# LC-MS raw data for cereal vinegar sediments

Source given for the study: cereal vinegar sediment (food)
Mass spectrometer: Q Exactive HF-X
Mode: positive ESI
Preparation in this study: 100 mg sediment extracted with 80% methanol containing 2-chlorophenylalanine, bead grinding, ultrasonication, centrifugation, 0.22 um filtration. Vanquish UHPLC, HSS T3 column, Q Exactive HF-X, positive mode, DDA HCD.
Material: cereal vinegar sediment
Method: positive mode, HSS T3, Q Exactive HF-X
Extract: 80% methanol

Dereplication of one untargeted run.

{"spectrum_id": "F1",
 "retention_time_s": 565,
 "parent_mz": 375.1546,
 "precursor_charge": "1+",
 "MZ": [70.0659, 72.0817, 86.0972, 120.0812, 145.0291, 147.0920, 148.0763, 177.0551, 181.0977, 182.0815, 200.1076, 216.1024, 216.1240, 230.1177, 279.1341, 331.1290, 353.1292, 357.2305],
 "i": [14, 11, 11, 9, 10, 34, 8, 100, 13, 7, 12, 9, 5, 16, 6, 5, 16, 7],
 "annotation": ["C4H8N+", "C4H10N+", "C5H12N+", "C8H10N+", "C9H5O2+", "C9H11N2+", "C9H10NO+", "C10H9O3+", "C9H13N2O2+", "C9H12NO3+", "C13H14NO+", "C13H14NO2+", "C10H18NO4+", "C14H16NO2+", "", "", "", ""]}
Interpretation: Likely formula C19H22N2O6 ([M+H]+, ion C19H23N2O6+).

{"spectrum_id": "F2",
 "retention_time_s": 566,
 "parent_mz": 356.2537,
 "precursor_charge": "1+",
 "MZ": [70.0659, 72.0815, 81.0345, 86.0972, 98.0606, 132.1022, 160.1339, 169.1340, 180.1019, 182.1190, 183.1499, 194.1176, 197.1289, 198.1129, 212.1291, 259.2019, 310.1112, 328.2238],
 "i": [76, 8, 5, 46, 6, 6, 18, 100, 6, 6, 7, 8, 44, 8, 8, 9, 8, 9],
 "annotation": ["C4H8N+", "C4H10N+", "C5H5O+", "C5H12N+", "C5H8NO+", "C6H14NO2+", "C8H18NO2+", "C9H17N2O+", "C10H14NO2+", "C10H16NO2+", "C10H19N2O+", "C11H16NO2+", "C10H17N2O2+", "C10H16NO3+", "C11H18NO3+", "C13H27N2O3+ (loss of C5H7NO)", "", "C16H30N3O4+ (loss of C2H4)"]}
Interpretation: Likely formula C18H33N3O4 ([M+H]+, ion C18H34N3O4+).

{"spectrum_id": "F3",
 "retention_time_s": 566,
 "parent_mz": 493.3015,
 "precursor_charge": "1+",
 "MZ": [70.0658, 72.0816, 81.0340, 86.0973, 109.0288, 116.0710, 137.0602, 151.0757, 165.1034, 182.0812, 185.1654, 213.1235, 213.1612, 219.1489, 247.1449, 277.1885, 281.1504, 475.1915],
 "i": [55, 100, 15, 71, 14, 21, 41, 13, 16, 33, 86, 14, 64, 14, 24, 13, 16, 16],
 "annotation": ["C4H8N+", "C4H10N+", "C5H5O+", "C5H12N+", "C6H5O2+", "C5H10NO2+", "C8H9O2+", "C9H11O2+", "C9H13N2O+", "C9H12NO3+", "C10H21N2O+", "C10H17N2O3+", "C11H21N2O2+", "", "C14H19N2O2+", "C11H25N4O4+", "C14H21N2O4+", ""]}
Interpretation: Likely formula C25H40N4O6 ([M+H]+, ion C25H41N4O6+). Likely class: Polypeptides.
Chance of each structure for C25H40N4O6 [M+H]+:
  CC(C)CC(NC(=O)C(N)C(C)C)C(=O)NC(C(=O)NC(Cc1ccc(O)cc1)C(=O)O)C(C)C (in silico) 5%
  CC(C)CC(N)C(=O)NC(C(=O)NC(C(=O)NC(Cc1ccc(O)cc1)C(=O)O)C(C)C)C(C)C (in silico) 4%
  CCC(C)C(NC(=O)C(N)C(C)C)C(=O)NC(C(=O)NC(Cc1ccc(O)cc1)C(=O)O)C(C)C (in silico) 3%
  something else 88%
